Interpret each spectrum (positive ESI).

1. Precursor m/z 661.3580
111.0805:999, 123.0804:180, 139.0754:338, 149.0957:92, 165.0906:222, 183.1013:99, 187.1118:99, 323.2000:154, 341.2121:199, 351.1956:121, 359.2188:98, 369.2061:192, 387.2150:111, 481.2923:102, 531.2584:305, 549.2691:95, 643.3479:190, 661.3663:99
Ion formula C36H53O11+; adduct and structure open. Likely class: Steroids and steroid derivatives. (p = 0.94). RT = 6.3 min.
Assigned peaks: 111.0805 C7H11O+; 123.0804 C8H11O+; 139.0754 C8H11O2+; 149.0957 C10H13O+; 165.0906 C10H13O2+; 183.1013 C10H15O3+; 187.1118 C13H15O+; 323.2000 C22H27O2+; 341.2121 C22H29O3+; 351.1956 C23H27O3+; 369.2061 C23H29O4+; 387.2150 C23H31O5+; 531.2584 C29H39O9+; 549.2691 C29H41O10+; 643.3479 C36H51O10+ (loss of H2O); 661.3663 C36H53O11+ (precursor)

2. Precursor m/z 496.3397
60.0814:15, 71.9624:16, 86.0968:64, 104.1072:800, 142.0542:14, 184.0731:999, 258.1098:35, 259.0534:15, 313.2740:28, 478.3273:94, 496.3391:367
Lipid: LPC 16:0 (C24H50NO7P, [M+H]+). RT = 6.4 min.
Assigned peaks: 86.0968 C5H12N+; 104.1072 C5H14NO+; 184.0731 C5H15NO4P+; 478.3273 C24H49NO6P+ (loss of H2O); 496.3391 C24H51NO7P+ (precursor)

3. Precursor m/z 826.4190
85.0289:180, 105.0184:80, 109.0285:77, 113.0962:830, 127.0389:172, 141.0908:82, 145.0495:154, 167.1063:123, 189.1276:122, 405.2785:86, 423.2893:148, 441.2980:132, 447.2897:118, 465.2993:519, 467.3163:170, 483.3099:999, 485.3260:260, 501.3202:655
Ion C41H64NO16+, likely [M+NH4]+ of C41H60O16; structure open. Likely class: Steroids and steroid derivatives. (p = 0.97). RT = 6.4 min.
Assigned peaks: 85.0289 C4H5O2+; 105.0184 C3H5O4+; 109.0285 C6H5O2+; 113.0962 C7H13O+; 127.0389 C6H7O3+; 141.0908 C8H13O2+; 145.0495 C6H9O4+; 167.1063 C10H15O2+; 189.1276 C13H17O+; 405.2785 C28H37O2+; 423.2893 C28H39O3+; 447.2897 C30H39O3+; 465.2993 C30H41O4+; 467.3163 C30H43O4+; 483.3099 C30H43O5+; 485.3260 C30H45O5+; 501.3202 C30H45O6+

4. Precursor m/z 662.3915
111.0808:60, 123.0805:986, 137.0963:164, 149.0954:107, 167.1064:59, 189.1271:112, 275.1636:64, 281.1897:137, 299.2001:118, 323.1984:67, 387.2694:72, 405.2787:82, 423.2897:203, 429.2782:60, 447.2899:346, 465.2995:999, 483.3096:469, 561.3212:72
Ion C36H56NO10+, likely [M+NH4]+ of C36H52O10; structure open. (p = 0.99). RT = 6.4 min.
Assigned peaks: 111.0808 C7H11O+; 123.0805 C8H11O+; 137.0963 C9H13O+; 149.0954 C10H13O+; 167.1064 C10H15O2+; 189.1271 C13H17O+; 275.1636 C17H23O3+; 281.1897 C20H25O+; 299.2001 C20H27O2+; 405.2787 C28H37O2+; 423.2897 C28H39O3+; 465.2995 C30H41O4+; 483.3096 C30H43O5+; 561.3212 C35H45O6+

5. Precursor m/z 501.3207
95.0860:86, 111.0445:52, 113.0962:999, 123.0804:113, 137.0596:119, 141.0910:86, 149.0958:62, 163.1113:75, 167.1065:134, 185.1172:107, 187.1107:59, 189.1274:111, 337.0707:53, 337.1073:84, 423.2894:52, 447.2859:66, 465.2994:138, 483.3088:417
Ion formula C30H45O6+; adduct and structure open. (p = 1.00). RT = 6.4 min.
Assigned peaks: 95.0860 C7H11+; 111.0445 C6H7O2+; 113.0962 C7H13O+; 123.0804 C8H11O+; 137.0596 C8H9O2+; 141.0910 C8H13O2+; 149.0958 C10H13O+; 163.1113 C11H15O+; 167.1065 C10H15O2+; 185.1172 C10H17O3+; 189.1274 C13H17O+; 423.2894 C28H39O3+ (loss of C2H6O3); 465.2994 C30H41O4+ (loss of 2 H2O); 483.3088 C30H43O5+ (loss of H2O)

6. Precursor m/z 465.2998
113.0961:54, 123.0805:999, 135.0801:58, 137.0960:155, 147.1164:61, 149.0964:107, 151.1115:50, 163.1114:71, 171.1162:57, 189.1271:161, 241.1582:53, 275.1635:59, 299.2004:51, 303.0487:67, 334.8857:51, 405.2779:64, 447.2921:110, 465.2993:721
Ion formula C30H41O4+; adduct and structure open. May be an in-source fragment. (p = 0.98). RT = 6.4 min.
Assigned peaks: 113.0961 C7H13O+; 123.0805 C8H11O+; 135.0801 C9H11O+; 137.0960 C9H13O+; 147.1164 C11H15+; 149.0964 C10H13O+; 151.1115 C10H15O+; 163.1114 C11H15O+; 171.1162 C13H15+; 189.1271 C13H17O+; 241.1582 C17H21O+; 275.1635 C17H23O3+; 299.2004 C20H27O2+; 405.2779 C28H37O2+ (loss of C2H4O2); 447.2921 C30H39O3+ (loss of H2O); 465.2993 C30H41O4+ (precursor)

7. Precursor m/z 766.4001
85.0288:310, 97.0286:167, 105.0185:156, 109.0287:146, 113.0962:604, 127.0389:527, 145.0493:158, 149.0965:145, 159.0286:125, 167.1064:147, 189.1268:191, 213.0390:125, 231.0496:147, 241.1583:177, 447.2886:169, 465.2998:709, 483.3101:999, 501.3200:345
Ion C39H60NO14+, likely [M+NH4]+ of C39H56O14; structure open. (p = 0.99). RT = 6.4 min.
Assigned peaks: 85.0288 C4H5O2+; 97.0286 C5H5O2+; 105.0185 C3H5O4+; 109.0287 C6H5O2+; 113.0962 C7H13O+; 127.0389 C6H7O3+; 145.0493 C6H9O4+; 149.0965 C10H13O+; 159.0286 C6H7O5+; 167.1064 C10H15O2+; 189.1268 C13H17O+; 213.0390 C9H9O6+; 231.0496 C9H11O7+; 241.1583 C17H21O+; 447.2886 C30H39O3+; 465.2998 C30H41O4+; 483.3101 C30H43O5+; 501.3200 C30H45O6+

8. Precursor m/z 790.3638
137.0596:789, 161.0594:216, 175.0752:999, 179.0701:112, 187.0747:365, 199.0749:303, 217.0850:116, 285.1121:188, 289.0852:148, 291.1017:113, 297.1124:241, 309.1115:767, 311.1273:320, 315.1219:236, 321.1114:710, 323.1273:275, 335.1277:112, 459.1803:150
Unknown. RT = 6.4 min

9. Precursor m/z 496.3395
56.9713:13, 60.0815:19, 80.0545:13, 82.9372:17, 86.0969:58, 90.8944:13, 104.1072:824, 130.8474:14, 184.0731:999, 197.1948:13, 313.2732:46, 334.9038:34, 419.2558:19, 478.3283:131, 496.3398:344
Lipid: LPC 16:0 (C24H50NO7P, [M+H]+). Branching and the place of the chain on the backbone are not determined. RT = 6.4 min.
Assigned peaks: 86.0969 C5H12N+; 104.1072 C5H14NO+; 184.0731 C5H15NO4P+; 313.2732 C19H37O3+; 478.3283 C24H49NO6P+ (loss of H2O); 496.3398 C24H51NO7P+ (precursor)

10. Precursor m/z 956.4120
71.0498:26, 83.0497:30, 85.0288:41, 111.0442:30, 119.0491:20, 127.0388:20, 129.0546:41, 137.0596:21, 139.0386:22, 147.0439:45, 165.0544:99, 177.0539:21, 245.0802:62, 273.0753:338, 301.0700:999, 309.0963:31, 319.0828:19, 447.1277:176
No confident match or formula. RT = 6.4 min

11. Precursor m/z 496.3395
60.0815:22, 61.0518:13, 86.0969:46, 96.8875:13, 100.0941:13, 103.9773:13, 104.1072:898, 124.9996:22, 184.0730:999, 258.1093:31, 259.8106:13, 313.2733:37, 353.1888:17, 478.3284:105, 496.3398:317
[M+H]+ of LPC 16:0, C24H50NO7P (rule-based lipid annotation). RT = 6.4 min.
Assigned peaks: 86.0969 C5H12N+; 104.1072 C5H14NO+; 184.0730 C5H15NO4P+; 478.3284 C24H49NO6P+ (loss of H2O); 496.3398 C24H51NO7P+ (precursor)

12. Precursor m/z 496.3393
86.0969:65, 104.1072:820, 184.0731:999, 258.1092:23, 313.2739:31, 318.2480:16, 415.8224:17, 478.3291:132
[M+H]+ of LPC 16:0, C24H50NO7P (rule-based lipid annotation). Branching and the place of the chain on the backbone are not determined. RT = 6.4 min.
Assigned peaks: 86.0969 C5H12N+; 104.1072 C5H14NO+; 184.0731 C5H15NO4P+; 478.3291 C24H49NO6P+ (loss of H2O)

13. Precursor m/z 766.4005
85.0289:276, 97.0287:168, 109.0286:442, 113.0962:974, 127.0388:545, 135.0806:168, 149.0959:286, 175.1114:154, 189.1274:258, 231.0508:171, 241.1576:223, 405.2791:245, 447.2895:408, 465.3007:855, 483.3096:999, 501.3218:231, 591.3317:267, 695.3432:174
Ion C39H60NO14+, likely [M+NH4]+ of C39H56O14; structure open. (p = 0.98). RT = 6.5 min.
Assigned peaks: 85.0289 C4H5O2+; 97.0287 C5H5O2+; 109.0286 C6H5O2+; 113.0962 C7H13O+; 127.0388 C6H7O3+; 135.0806 C9H11O+; 149.0959 C10H13O+; 175.1114 C12H15O+; 189.1274 C13H17O+; 231.0508 C9H11O7+; 405.2791 C28H37O2+; 447.2895 C30H39O3+; 465.3007 C30H41O4+; 483.3096 C30H43O5+; 501.3218 C30H45O6+; 591.3317 C36H47O7+; 695.3432 C39H51O11+ (loss of H9NO3)

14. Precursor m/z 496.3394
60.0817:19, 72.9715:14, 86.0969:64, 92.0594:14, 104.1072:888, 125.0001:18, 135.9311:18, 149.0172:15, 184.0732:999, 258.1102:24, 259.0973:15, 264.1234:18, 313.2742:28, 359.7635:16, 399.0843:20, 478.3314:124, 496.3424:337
Level 3: LPC 16:0 | C24H50NO7P | [M+H]+. RT = 6.5 min.
Assigned peaks: 86.0969 C5H12N+; 104.1072 C5H14NO+; 184.0732 C5H15NO4P+; 478.3314 C24H49NO6P+ (loss of H2O); 496.3424 C24H51NO7P+ (precursor)

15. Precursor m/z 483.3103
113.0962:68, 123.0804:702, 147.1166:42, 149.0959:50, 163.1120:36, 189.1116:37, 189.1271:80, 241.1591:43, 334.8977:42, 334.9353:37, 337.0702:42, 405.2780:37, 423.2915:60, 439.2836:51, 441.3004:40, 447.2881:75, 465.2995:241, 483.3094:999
Ion formula C30H43O5+; adduct and structure open. May be an in-source fragment. (p = 0.99). RT = 6.5 min.
Assigned peaks: 113.0962 C7H13O+; 123.0804 C8H11O+; 147.1166 C11H15+; 149.0959 C10H13O+; 163.1120 C11H15O+; 189.1116 C9H17O4+; 189.1271 C13H17O+; 241.1591 C17H21O+; 405.2780 C28H37O2+ (loss of C2H6O3); 423.2915 C28H39O3+ (loss of C2H4O2); 439.2836 C28H39O4+ (loss of C2H4O); 441.3004 C28H41O4+ (loss of C2H2O); 447.2881 C30H39O3+ (loss of 2 H2O); 465.2995 C30H41O4+ (loss of H2O); 483.3094 C30H43O5+ (precursor)

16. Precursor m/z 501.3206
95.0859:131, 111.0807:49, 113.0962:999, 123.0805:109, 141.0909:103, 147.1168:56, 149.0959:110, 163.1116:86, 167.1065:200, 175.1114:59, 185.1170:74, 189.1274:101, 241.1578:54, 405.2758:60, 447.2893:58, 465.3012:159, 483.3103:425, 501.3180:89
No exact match. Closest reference: Cucurbitacin IIb, CC(C)(O)CCC(=O)C(C)(O)C1C(O)CC2(C)C3CC=C4C(CC(O)C(O)C4(C)C)C3(C)C(=O)CC12C ([M+H-H2O]+ 503.3367), shifted by -2.0157 (-H2). That gives C30H45O6+. The link is tentative. Co-elutes with scan 13, which gives this ion as a fragment: possibly formed in the source. RT = 6.5 min.
Assigned peaks: 95.0859 C7H11+; 111.0807 C7H11O+; 113.0962 C7H13O+; 123.0805 C8H11O+; 141.0909 C8H13O2+; 149.0959 C10H13O+; 163.1116 C11H15O+; 167.1065 C10H15O2+; 175.1114 C12H15O+; 185.1170 C10H17O3+; 189.1274 C13H17O+; 241.1578 C17H21O+; 447.2893 C30H39O3+ (loss of 3 H2O); 465.3012 C30H41O4+ (loss of 2 H2O); 483.3103 C30H43O5+ (loss of H2O); 501.3180 C30H45O6+ (precursor)

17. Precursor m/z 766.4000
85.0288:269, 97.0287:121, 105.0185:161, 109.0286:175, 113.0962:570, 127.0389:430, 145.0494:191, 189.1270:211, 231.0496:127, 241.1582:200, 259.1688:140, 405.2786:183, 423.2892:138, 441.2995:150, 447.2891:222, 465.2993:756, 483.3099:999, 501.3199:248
Ion C39H60NO14+, likely [M+NH4]+ of C39H56O14; structure open. (p = 0.99). RT = 6.5 min.
Assigned peaks: 85.0288 C4H5O2+; 97.0287 C5H5O2+; 105.0185 C3H5O4+; 109.0286 C6H5O2+; 113.0962 C7H13O+; 127.0389 C6H7O3+; 145.0494 C6H9O4+; 189.1270 C13H17O+; 231.0496 C9H11O7+; 241.1582 C17H21O+; 259.1688 C17H23O2+; 405.2786 C28H37O2+; 423.2892 C28H39O3+; 441.2995 C28H41O4+; 447.2891 C30H39O3+; 465.2993 C30H41O4+; 483.3099 C30H43O5+; 501.3199 C30H45O6+

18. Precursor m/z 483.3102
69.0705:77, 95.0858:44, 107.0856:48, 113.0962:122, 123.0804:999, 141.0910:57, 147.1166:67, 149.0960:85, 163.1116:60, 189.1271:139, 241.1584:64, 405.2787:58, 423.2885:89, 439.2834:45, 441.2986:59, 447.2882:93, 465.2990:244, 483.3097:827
Ion formula C30H43O5+; adduct and structure open. May be an in-source fragment. (p = 0.99). RT = 6.5 min.
Assigned peaks: 69.0705 C5H9+; 95.0858 C7H11+; 107.0856 C8H11+; 113.0962 C7H13O+; 123.0804 C8H11O+; 141.0910 C8H13O2+; 147.1166 C11H15+; 149.0960 C10H13O+; 163.1116 C11H15O+; 189.1271 C13H17O+; 241.1584 C17H21O+; 405.2787 C28H37O2+ (loss of C2H6O3); 423.2885 C28H39O3+ (loss of C2H4O2); 439.2834 C28H39O4+ (loss of C2H4O); 441.2986 C28H41O4+ (loss of C2H2O); 447.2882 C30H39O3+ (loss of 2 H2O); 465.2990 C30H41O4+ (loss of H2O); 483.3097 C30H43O5+ (precursor)

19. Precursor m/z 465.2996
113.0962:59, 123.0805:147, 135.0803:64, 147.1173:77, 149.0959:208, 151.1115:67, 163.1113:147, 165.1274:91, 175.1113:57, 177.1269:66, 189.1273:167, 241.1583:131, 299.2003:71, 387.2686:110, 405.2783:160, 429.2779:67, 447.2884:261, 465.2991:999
Best ion formula, uncertain: C30H41O4+. May be an in-source fragment. (p = 0.54). RT = 6.5 min.
Assigned peaks: 113.0962 C7H13O+; 123.0805 C8H11O+; 135.0803 C9H11O+; 147.1173 C11H15+; 149.0959 C10H13O+; 151.1115 C10H15O+; 163.1113 C11H15O+; 165.1274 C11H17O+; 175.1113 C12H15O+; 177.1269 C12H17O+; 189.1273 C13H17O+; 241.1583 C17H21O+; 299.2003 C20H27O2+; 387.2686 C28H35O+ (loss of C2H6O3); 405.2783 C28H37O2+ (loss of C2H4O2); 429.2779 C30H37O2+ (loss of 2 H2O); 447.2884 C30H39O3+ (loss of H2O); 465.2991 C30H41O4+ (precursor)

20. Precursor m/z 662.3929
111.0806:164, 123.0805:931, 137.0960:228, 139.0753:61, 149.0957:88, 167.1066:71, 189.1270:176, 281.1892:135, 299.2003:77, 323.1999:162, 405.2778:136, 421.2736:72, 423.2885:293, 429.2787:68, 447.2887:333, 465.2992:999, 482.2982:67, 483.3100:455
Ion C36H56NO10+, likely [M+NH4]+ of C36H52O10; structure open. (p = 0.99). RT = 6.5 min.
Assigned peaks: 111.0806 C7H11O+; 123.0805 C8H11O+; 137.0960 C9H13O+; 139.0753 C8H11O2+; 149.0957 C10H13O+; 167.1066 C10H15O2+; 189.1270 C13H17O+; 281.1892 C20H25O+; 299.2003 C20H27O2+; 323.1999 C22H27O2+; 405.2778 C28H37O2+; 421.2736 C28H37O3+; 423.2885 C28H39O3+; 465.2992 C30H41O4+; 482.2982 C22H44NO10+; 483.3100 C30H43O5+

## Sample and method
Organism or sample type: Veronicastrum virginicum
Acquired on: Orbitrap Fusion
Sample metadata: setting: botanical garden, adult live plants; material: stem
Title: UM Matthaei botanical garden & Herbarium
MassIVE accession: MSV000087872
